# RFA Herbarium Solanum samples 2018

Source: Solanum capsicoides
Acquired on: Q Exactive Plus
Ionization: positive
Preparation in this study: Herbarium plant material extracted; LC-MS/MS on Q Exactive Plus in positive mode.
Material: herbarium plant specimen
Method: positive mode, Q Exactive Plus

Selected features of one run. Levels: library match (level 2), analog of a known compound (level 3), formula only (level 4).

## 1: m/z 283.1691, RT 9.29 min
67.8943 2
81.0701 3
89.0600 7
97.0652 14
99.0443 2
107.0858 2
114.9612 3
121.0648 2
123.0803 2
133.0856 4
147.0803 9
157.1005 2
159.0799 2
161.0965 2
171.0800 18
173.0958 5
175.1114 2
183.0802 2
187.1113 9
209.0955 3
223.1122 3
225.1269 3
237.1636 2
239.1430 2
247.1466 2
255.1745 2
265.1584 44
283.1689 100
Tentative: Androsta-1, 4, 6-triene-3, 17-dione (C19H22O2, [M+H]+), CC12C=CC(=O)C=C1C=CC1C2CCC2(C)C(=O)CCC12, or a close isomer. Belongs to Steroids and steroid derivatives.
Peak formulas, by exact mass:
m/z 283.1689 C19H23O2+ precursor
m/z 265.1584 C19H21O+ (loss of H2O)
m/z 239.1430 C17H19O+ (loss of C2H4O)
m/z 223.1122 C16H15O+ (loss of C3H8O)
m/z 209.0955 C15H13O+ (loss of C4H10O)
m/z 187.1113 C13H15O+ (loss of C6H8O)
m/z 173.0958 C12H13O+
m/z 171.0800 C12H11O+
m/z 159.0799 C11H11O+
m/z 147.0803 C10H11O+
m/z 123.0803 C8H11O+
m/z 121.0648 C8H9O+
m/z 107.0858 C8H11+
m/z 97.0652 C6H9O+

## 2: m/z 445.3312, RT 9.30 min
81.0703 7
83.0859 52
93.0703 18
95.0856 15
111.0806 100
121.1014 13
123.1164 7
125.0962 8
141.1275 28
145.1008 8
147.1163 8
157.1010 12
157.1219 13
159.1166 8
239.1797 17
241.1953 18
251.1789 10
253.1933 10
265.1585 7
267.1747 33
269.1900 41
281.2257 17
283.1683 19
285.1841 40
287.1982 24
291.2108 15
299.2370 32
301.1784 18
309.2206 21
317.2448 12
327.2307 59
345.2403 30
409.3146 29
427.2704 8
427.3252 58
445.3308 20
Ion formula C28H45O4+; adduct and structure open. Class: Steroids and steroid derivatives. Estimated probability 1.00.
Peak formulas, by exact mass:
m/z 445.3308 C28H45O4+ precursor
m/z 299.2370 C21H31O+
m/z 285.1841 C19H25O2+
m/z 281.2257 C21H29+
m/z 269.1900 C19H25O+
m/z 241.1953 C18H25+
m/z 239.1797 C18H23+
m/z 159.1166 C12H15+
m/z 157.1219 C9H17O2+
m/z 157.1010 C12H13+
m/z 147.1163 C11H15+
m/z 145.1008 C11H13+
m/z 141.1275 C9H17O+
m/z 125.0962 C8H13O+
m/z 123.1164 C9H15+
m/z 111.0806 C7H11O+
m/z 95.0856 C7H11+
m/z 93.0703 C7H9+
m/z 83.0859 C6H11+
m/z 81.0703 C6H9+

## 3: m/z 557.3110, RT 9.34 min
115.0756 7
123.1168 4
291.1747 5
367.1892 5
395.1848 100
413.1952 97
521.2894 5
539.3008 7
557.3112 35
Best ion formula, uncertain: C32H45O8+. Estimated probability 0.82.
Peak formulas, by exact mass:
m/z 557.3112 C32H45O8+ precursor
m/z 539.3008 C32H43O7+ (loss of H2O)
m/z 521.2894 C32H41O6+ (loss of 2 H2O)
m/z 413.1952 C24H29O6+
m/z 395.1848 C24H27O5+
m/z 367.1892 C23H27O4+
m/z 291.1747 C21H23O+
m/z 123.1168 C9H15+
m/z 115.0756 C6H11O2+

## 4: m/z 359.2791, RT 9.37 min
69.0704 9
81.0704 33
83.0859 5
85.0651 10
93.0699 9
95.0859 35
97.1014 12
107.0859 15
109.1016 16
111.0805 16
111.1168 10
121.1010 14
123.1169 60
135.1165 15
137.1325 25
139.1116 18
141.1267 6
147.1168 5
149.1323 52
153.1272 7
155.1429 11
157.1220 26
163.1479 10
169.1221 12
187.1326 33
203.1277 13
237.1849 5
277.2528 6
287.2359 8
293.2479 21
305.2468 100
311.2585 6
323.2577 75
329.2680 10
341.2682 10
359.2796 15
Ion formula C20H39O5+; adduct and structure open. Estimated probability 1.00.
Peak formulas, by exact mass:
m/z 359.2796 C20H39O5+ precursor
m/z 341.2682 C20H37O4+ (loss of H2O)
m/z 329.2680 C19H37O4+ (loss of CH2O)
m/z 323.2577 C20H35O3+ (loss of 2 H2O)
m/z 311.2585 C19H35O3+ (loss of CH4O2)
m/z 305.2468 C20H33O2+ (loss of 3 H2O)
m/z 293.2479 C19H33O2+ (loss of CH6O3)
m/z 277.2528 C19H33O+ (loss of CH6O4)
m/z 203.1277 C10H19O4+
m/z 187.1326 C10H19O3+
m/z 169.1221 C10H17O2+
m/z 163.1479 C12H19+
m/z 157.1220 C9H17O2+
m/z 155.1429 C10H19O+
m/z 153.1272 C10H17O+
m/z 149.1323 C11H17+
m/z 147.1168 C11H15+
m/z 141.1267 C9H17O+
m/z 139.1116 C9H15O+
m/z 137.1325 C10H17+
m/z 135.1165 C10H15+
m/z 123.1169 C9H15+
m/z 111.1168 C8H15+
m/z 111.0805 C7H11O+
m/z 109.1016 C8H13+
m/z 107.0859 C8H11+
m/z 97.1014 C7H13+
m/z 95.0859 C7H11+
m/z 93.0699 C7H9+
m/z 85.0651 C5H9O+
m/z 83.0859 C6H11+
m/z 81.0704 C6H9+
m/z 69.0704 C5H9+

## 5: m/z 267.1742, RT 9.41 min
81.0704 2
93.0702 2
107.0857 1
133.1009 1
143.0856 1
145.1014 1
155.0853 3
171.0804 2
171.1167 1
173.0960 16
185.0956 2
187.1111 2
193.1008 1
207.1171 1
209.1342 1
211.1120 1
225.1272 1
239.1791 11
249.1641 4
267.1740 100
Ion formula C19H23O+; adduct and structure open. Estimated probability 1.00.
Peak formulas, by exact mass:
m/z 267.1740 C19H23O+ precursor
m/z 249.1641 C19H21+ (loss of H2O)
m/z 239.1791 C18H23+ (loss of CO)
m/z 225.1272 C16H17O+ (loss of C3H6)
m/z 211.1120 C15H15O+ (loss of C4H8)
m/z 207.1171 C16H15+ (loss of C3H8O)
m/z 193.1008 C15H13+ (loss of C4H10O)
m/z 187.1111 C13H15O+ (loss of C6H8)
m/z 185.0956 C13H13O+ (loss of C6H10)
m/z 173.0960 C12H13O+ (loss of C7H10)
m/z 171.1167 C13H15+ (loss of C6H8O)
m/z 171.0804 C12H11O+ (loss of C7H12)
m/z 155.0853 C12H11+
m/z 145.1014 C11H13+
m/z 143.0856 C11H11+
m/z 133.1009 C10H13+
m/z 107.0857 C8H11+
m/z 93.0702 C7H9+
m/z 81.0704 C6H9+

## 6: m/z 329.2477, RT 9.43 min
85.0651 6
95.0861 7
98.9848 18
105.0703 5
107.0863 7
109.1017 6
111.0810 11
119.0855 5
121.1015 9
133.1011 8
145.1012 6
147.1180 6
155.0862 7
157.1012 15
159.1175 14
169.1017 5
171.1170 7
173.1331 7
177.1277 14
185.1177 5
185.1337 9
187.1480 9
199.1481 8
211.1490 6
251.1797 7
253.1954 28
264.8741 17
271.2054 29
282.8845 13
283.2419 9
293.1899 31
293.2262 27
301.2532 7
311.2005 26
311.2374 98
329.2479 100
Ion formula C22H33O2+; adduct and structure open. Estimated probability 1.00.
Peak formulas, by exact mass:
m/z 329.2479 C22H33O2+ precursor
m/z 311.2374 C22H31O+ (loss of H2O)
m/z 301.2532 C21H33O+ (loss of CO)
m/z 293.2262 C22H29+ (loss of 2 H2O)
m/z 283.2419 C21H31+ (loss of CH2O2)
m/z 271.2054 C19H27O+ (loss of C3H6O)
m/z 253.1954 C19H25+ (loss of C3H8O2)
m/z 251.1797 C19H23+ (loss of C3H10O2)
m/z 211.1490 C16H19+
m/z 199.1481 C15H19+
m/z 187.1480 C14H19+
m/z 177.1277 C12H17O+
m/z 173.1331 C13H17+
m/z 171.1170 C13H15+
m/z 169.1017 C13H13+
m/z 159.1175 C12H15+
m/z 157.1012 C12H13+
m/z 155.0862 C12H11+
m/z 145.1012 C11H13+
m/z 133.1011 C10H13+
m/z 119.0855 C9H11+
m/z 111.0810 C7H11O+
m/z 109.1017 C8H13+
m/z 107.0863 C8H11+
m/z 105.0703 C8H9+
m/z 95.0861 C7H11+
m/z 85.0651 C5H9O+

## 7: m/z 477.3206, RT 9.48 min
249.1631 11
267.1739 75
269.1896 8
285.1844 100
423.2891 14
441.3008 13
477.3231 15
Ion formula C28H45O6+; adduct and structure open. Class: Steroids and steroid derivatives. Estimated probability 0.97.
Peak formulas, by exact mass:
m/z 477.3231 C28H45O6+ precursor
m/z 441.3008 C28H41O4+ (loss of 2 H2O)
m/z 423.2891 C28H39O3+ (loss of 3 H2O)
m/z 285.1844 C19H25O2+
m/z 269.1896 C19H25O+
m/z 249.1631 C19H21+

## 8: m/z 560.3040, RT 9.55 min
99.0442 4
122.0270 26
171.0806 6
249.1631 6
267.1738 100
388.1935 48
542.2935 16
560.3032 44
The ion is best explained as C31H46NO6S+.
Peak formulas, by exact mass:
m/z 560.3032 C31H46NO6S+ precursor
m/z 542.2935 C31H44NO5S+ (loss of H2O)
m/z 388.1935 C22H30NO3S+
m/z 267.1738 C19H23O+
m/z 249.1631 C19H21+
m/z 171.0806 C12H11O+
m/z 122.0270 C3H8NO2S+
m/z 99.0442 C5H7O2+

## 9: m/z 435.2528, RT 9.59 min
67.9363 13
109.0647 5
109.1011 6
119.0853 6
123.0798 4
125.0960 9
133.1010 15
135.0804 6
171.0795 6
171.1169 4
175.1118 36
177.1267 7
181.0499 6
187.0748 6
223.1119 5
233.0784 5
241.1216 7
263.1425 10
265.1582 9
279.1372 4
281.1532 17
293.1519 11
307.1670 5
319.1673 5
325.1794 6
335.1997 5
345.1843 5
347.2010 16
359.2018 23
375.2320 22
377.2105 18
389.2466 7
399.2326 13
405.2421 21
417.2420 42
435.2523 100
Ion formula C28H35O4+; adduct and structure open. Estimated probability 0.91.
Peak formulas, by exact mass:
m/z 435.2523 C28H35O4+ precursor
m/z 417.2420 C28H33O3+ (loss of H2O)
m/z 405.2421 C27H33O3+ (loss of CH2O)
m/z 399.2326 C28H31O2+ (loss of 2 H2O)
m/z 389.2466 C27H33O2+ (loss of CH2O2)
m/z 377.2105 C25H29O3+ (loss of C3H6O)
m/z 375.2320 C26H31O2+ (loss of C2H4O2)
m/z 347.2010 C24H27O2+ (loss of C4H8O2)
m/z 345.1843 C24H25O2+ (loss of C4H10O2)
m/z 335.1997 C23H27O2+
m/z 325.1794 C21H25O3+
m/z 281.1532 C19H21O2+
m/z 279.1372 C19H19O2+
m/z 265.1582 C19H21O+
m/z 263.1425 C19H19O+
m/z 241.1216 C16H17O2+
m/z 223.1119 C16H15O+
m/z 187.0748 C12H11O2+
m/z 181.0499 C9H9O4+
m/z 177.1267 C12H17O+
m/z 175.1118 C12H15O+
m/z 171.1169 C13H15+
m/z 171.0795 C12H11O+
m/z 135.0804 C9H11O+
m/z 133.1010 C10H13+
m/z 125.0960 C8H13O+
m/z 123.0798 C8H11O+
m/z 119.0853 C9H11+
m/z 109.1011 C8H13+
m/z 109.0647 C7H9O+

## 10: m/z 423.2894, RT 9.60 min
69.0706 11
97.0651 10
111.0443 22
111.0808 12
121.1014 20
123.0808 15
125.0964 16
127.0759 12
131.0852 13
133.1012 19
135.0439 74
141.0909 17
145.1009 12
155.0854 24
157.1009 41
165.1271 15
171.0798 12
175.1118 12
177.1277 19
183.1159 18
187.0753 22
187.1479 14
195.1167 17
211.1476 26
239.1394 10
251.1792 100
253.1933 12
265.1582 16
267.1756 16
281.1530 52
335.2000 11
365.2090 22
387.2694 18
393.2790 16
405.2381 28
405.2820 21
Best ion formula, uncertain: C28H39O3+. Class: Steroids and steroid derivatives. Estimated probability 0.85.
Peak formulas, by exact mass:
m/z 393.2790 C27H37O2+ (loss of CH2O)
m/z 387.2694 C28H35O+ (loss of 2 H2O)
m/z 335.2000 C23H27O2+ (loss of C5H12O)
m/z 281.1530 C19H21O2+
m/z 265.1582 C19H21O+
m/z 251.1792 C19H23+
m/z 211.1476 C16H19+
m/z 195.1167 C15H15+
m/z 187.1479 C14H19+
m/z 187.0753 C12H11O2+
m/z 183.1159 C14H15+
m/z 177.1277 C12H17O+
m/z 175.1118 C12H15O+
m/z 171.0798 C12H11O+
m/z 165.1271 C11H17O+
m/z 157.1009 C12H13+
m/z 155.0854 C12H11+
m/z 145.1009 C11H13+
m/z 141.0909 C8H13O2+
m/z 135.0439 C8H7O2+
m/z 133.1012 C10H13+
m/z 131.0852 C10H11+
m/z 127.0759 C7H11O2+
m/z 125.0964 C8H13O+
m/z 123.0808 C8H11O+
m/z 111.0808 C7H11O+
m/z 111.0443 C6H7O2+
m/z 97.0651 C6H9O+
m/z 69.0706 C5H9+

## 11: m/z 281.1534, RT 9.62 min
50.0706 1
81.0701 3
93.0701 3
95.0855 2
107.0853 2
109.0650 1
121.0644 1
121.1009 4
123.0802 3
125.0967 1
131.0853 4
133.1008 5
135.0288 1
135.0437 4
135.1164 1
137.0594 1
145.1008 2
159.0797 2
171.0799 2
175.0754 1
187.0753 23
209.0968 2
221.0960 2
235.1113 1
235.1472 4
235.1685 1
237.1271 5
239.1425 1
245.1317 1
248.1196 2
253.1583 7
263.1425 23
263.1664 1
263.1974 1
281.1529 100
Ion formula C19H21O2+; adduct and structure open. Estimated probability 1.00.
Peak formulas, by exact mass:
m/z 281.1529 C19H21O2+ precursor
m/z 263.1425 C19H19O+ (loss of H2O)
m/z 253.1583 C18H21O+ (loss of CO)
m/z 245.1317 C19H17+ (loss of 2 H2O)
m/z 239.1425 C17H19O+ (loss of C2H2O)
m/z 237.1271 C17H17O+ (loss of C2H4O)
m/z 235.1472 C18H19+ (loss of CH2O2)
m/z 235.1113 C17H15O+ (loss of C2H6O)
m/z 221.0960 C16H13O+ (loss of C3H8O)
m/z 209.0968 C15H13O+ (loss of C4H8O)
m/z 187.0753 C12H11O2+ (loss of C7H10)
m/z 175.0754 C11H11O2+
m/z 171.0799 C12H11O+
m/z 159.0797 C11H11O+
m/z 145.1008 C11H13+
m/z 137.0594 C8H9O2+
m/z 135.1164 C10H15+
m/z 135.0437 C8H7O2+
m/z 133.1008 C10H13+
m/z 131.0853 C10H11+
m/z 125.0967 C8H13O+
m/z 123.0802 C8H11O+
m/z 121.0644 C8H9O+
m/z 109.0650 C7H9O+
m/z 107.0853 C8H11+
m/z 95.0855 C7H11+
m/z 93.0701 C7H9+
m/z 81.0701 C6H9+

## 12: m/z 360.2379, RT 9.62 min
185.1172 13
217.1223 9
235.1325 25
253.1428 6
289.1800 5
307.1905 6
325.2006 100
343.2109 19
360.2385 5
Ion C18H34NO6+, likely [M+NH4]+ of C18H30O6; structure open. Estimated probability 0.98.
Peak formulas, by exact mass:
m/z 360.2385 C18H34NO6+ precursor
m/z 343.2109 C18H31O6+ (loss of NH3)
m/z 325.2006 C18H29O5+ (loss of H2O + NH3)
m/z 307.1905 C18H27O4+ (loss of 2 H2O + NH3)
m/z 289.1800 C18H25O3+ (loss of H9NO3)
m/z 185.1172 C10H17O3+

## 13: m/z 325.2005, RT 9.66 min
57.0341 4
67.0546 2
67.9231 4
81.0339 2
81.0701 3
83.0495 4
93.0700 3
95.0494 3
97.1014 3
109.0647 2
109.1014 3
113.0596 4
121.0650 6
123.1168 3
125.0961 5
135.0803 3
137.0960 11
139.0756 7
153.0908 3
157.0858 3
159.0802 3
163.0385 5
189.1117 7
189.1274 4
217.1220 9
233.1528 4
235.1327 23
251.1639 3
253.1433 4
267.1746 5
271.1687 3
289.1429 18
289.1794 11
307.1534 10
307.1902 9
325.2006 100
Ion formula C18H29O5+; adduct and structure open. Estimated probability 1.00.
Peak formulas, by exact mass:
m/z 325.2006 C18H29O5+ precursor
m/z 307.1902 C18H27O4+ (loss of H2O)
m/z 289.1794 C18H25O3+ (loss of 2 H2O)
m/z 271.1687 C18H23O2+ (loss of 3 H2O)
m/z 253.1433 C14H21O4+ (loss of C4H8O)
m/z 251.1639 C15H23O3+ (loss of C3H6O2)
m/z 235.1327 C14H19O3+ (loss of C4H10O2)
m/z 233.1528 C15H21O2+ (loss of C3H8O3)
m/z 189.1274 C13H17O+
m/z 189.1117 C9H17O4+
m/z 163.0385 C9H7O3+
m/z 159.0802 C11H11O+
m/z 157.0858 C8H13O3+
m/z 153.0908 C9H13O2+
m/z 139.0756 C8H11O2+
m/z 137.0960 C9H13O+
m/z 135.0803 C9H11O+
m/z 125.0961 C8H13O+
m/z 123.1168 C9H15+
m/z 121.0650 C8H9O+
m/z 113.0596 C6H9O2+
m/z 109.1014 C8H13+
m/z 109.0647 C7H9O+
m/z 97.1014 C7H13+
m/z 95.0494 C6H7O+
m/z 93.0700 C7H9+
m/z 83.0495 C5H7O+
m/z 81.0701 C6H9+
m/z 81.0339 C5H5O+
m/z 67.0546 C5H7+
m/z 57.0341 C3H5O+

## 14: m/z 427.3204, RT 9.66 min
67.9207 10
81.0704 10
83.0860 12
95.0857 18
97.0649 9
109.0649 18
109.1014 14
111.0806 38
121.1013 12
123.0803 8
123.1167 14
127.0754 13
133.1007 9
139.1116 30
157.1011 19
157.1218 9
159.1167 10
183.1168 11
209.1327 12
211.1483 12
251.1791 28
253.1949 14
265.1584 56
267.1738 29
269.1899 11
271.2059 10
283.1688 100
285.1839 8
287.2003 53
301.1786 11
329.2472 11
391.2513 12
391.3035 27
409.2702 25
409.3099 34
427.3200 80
Best ion formula, uncertain: C28H43O3+. Estimated probability 0.76.
Peak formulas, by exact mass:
m/z 427.3200 C28H43O3+ precursor
m/z 409.3099 C28H41O2+ (loss of H2O)
m/z 329.2472 C22H33O2+ (loss of C6H10O)
m/z 287.2003 C19H27O2+
m/z 285.1839 C19H25O2+
m/z 283.1688 C19H23O2+
m/z 271.2059 C19H27O+
m/z 269.1899 C19H25O+
m/z 267.1738 C19H23O+
m/z 253.1949 C19H25+
m/z 251.1791 C19H23+
m/z 211.1483 C16H19+
m/z 209.1327 C16H17+
m/z 183.1168 C14H15+
m/z 159.1167 C12H15+
m/z 157.1218 C9H17O2+
m/z 157.1011 C12H13+
m/z 139.1116 C9H15O+
m/z 133.1007 C10H13+
m/z 127.0754 C7H11O2+
m/z 123.1167 C9H15+
m/z 123.0803 C8H11O+
m/z 111.0806 C7H11O+
m/z 109.1014 C8H13+
m/z 109.0649 C7H9O+
m/z 97.0649 C6H9O+
m/z 95.0857 C7H11+
m/z 83.0860 C6H11+
m/z 81.0704 C6H9+

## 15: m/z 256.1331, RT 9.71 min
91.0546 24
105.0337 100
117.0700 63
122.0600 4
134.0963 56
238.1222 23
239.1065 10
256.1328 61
Ion C16H18NO2+, likely [M+H]+ of C16H17NO2; structure open. Class: Benzene and substituted derivatives. Estimated probability 1.00.
Peak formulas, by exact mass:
m/z 256.1328 C16H18NO2+ precursor
m/z 239.1065 C16H15O2+ (loss of NH3)
m/z 238.1222 C16H16NO+ (loss of H2O)
m/z 134.0963 C9H12N+
m/z 122.0600 C7H8NO+
m/z 117.0700 C9H9+
m/z 105.0337 C7H5O+
m/z 91.0546 C7H7+
Chance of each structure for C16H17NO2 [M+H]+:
0.42 N-Benzoyl-L-phenylalaninol, O=C(NC(CO)Cc1ccccc1)c1ccccc1
0.58 not listed

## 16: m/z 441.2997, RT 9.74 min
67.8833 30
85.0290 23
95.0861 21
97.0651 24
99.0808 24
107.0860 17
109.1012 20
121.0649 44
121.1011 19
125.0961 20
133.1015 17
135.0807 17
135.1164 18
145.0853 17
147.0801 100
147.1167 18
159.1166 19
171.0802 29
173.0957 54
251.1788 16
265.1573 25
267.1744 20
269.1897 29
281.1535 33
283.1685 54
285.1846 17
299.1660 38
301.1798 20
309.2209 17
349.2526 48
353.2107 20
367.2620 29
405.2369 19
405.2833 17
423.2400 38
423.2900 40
Ion formula C28H41O4+; adduct and structure open. Class: Steroids and steroid derivatives. Estimated probability 0.97.
Peak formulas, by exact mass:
m/z 423.2900 C28H39O3+ (loss of H2O)
m/z 367.2620 C25H35O2+ (loss of C3H6O2)
m/z 353.2107 C23H29O3+ (loss of C5H12O)
m/z 349.2526 C25H33O+ (loss of C3H8O3)
m/z 309.2209 C22H29O+
m/z 301.1798 C19H25O3+
m/z 285.1846 C19H25O2+
m/z 283.1685 C19H23O2+
m/z 281.1535 C19H21O2+
m/z 269.1897 C19H25O+
m/z 267.1744 C19H23O+
m/z 251.1788 C19H23+
m/z 173.0957 C12H13O+
m/z 171.0802 C12H11O+
m/z 159.1166 C12H15+
m/z 147.1167 C11H15+
m/z 147.0801 C10H11O+
m/z 145.0853 C7H13O3+
m/z 135.1164 C10H15+
m/z 135.0807 C9H11O+
m/z 133.1015 C10H13+
m/z 125.0961 C8H13O+
m/z 121.0649 C8H9O+
m/z 109.1012 C8H13+
m/z 107.0860 C8H11+
m/z 99.0808 C6H11O+
m/z 97.0651 C6H9O+
m/z 95.0861 C7H11+
m/z 85.0290 C4H5O2+

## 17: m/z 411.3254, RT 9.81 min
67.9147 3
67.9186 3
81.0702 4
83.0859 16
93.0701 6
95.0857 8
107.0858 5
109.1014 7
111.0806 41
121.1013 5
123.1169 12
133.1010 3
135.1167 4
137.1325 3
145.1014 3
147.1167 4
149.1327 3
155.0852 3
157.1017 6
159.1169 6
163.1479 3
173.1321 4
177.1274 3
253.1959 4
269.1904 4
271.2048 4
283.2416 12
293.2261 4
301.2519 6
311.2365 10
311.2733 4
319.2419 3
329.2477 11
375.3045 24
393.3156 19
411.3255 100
Ion formula C28H43O2+; adduct and structure open. Class: Steroids and steroid derivatives. Estimated probability 0.99.
Peak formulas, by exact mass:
m/z 411.3255 C28H43O2+ precursor
m/z 393.3156 C28H41O+ (loss of H2O)
m/z 375.3045 C28H39+ (loss of 2 H2O)
m/z 329.2477 C22H33O2+ (loss of C6H10)
m/z 311.2733 C23H35+
m/z 311.2365 C22H31O+
m/z 301.2519 C21H33O+
m/z 293.2261 C22H29+
m/z 283.2416 C21H31+
m/z 271.2048 C19H27O+
m/z 269.1904 C19H25O+
m/z 253.1959 C19H25+
m/z 177.1274 C12H17O+
m/z 173.1321 C13H17+
m/z 163.1479 C12H19+
m/z 159.1169 C12H15+
m/z 157.1017 C12H13+
m/z 155.0852 C12H11+
m/z 149.1327 C11H17+
m/z 147.1167 C11H15+
m/z 145.1014 C11H13+
m/z 137.1325 C10H17+
m/z 135.1167 C10H15+
m/z 133.1010 C10H13+
m/z 123.1169 C9H15+
m/z 111.0806 C7H11O+
m/z 109.1014 C8H13+
m/z 107.0858 C8H11+
m/z 95.0857 C7H11+
m/z 93.0701 C7H9+
m/z 83.0859 C6H11+
m/z 81.0702 C6H9+

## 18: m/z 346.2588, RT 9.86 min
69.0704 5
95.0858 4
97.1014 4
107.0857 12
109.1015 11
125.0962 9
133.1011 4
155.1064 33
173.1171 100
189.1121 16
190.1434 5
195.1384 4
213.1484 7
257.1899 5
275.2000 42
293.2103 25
Ion C18H36NO5+, likely [M+NH4]+ of C18H32O5; structure open. Class: Fatty Acyls. Estimated probability 0.95.
Peak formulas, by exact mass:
m/z 293.2103 C18H29O3+ (loss of 2 H2O + NH3)
m/z 275.2000 C18H27O2+ (loss of H9NO3)
m/z 257.1899 C18H25O+ (loss of H11NO4)
m/z 213.1484 C12H21O3+
m/z 190.1434 C9H20NO3+
m/z 189.1121 C9H17O4+
m/z 173.1171 C9H17O3+
m/z 155.1064 C9H15O2+
m/z 133.1011 C10H13+
m/z 125.0962 C8H13O+
m/z 109.1015 C8H13+
m/z 107.0857 C8H11+
m/z 97.1014 C7H13+
m/z 95.0858 C7H11+
m/z 69.0704 C5H9+
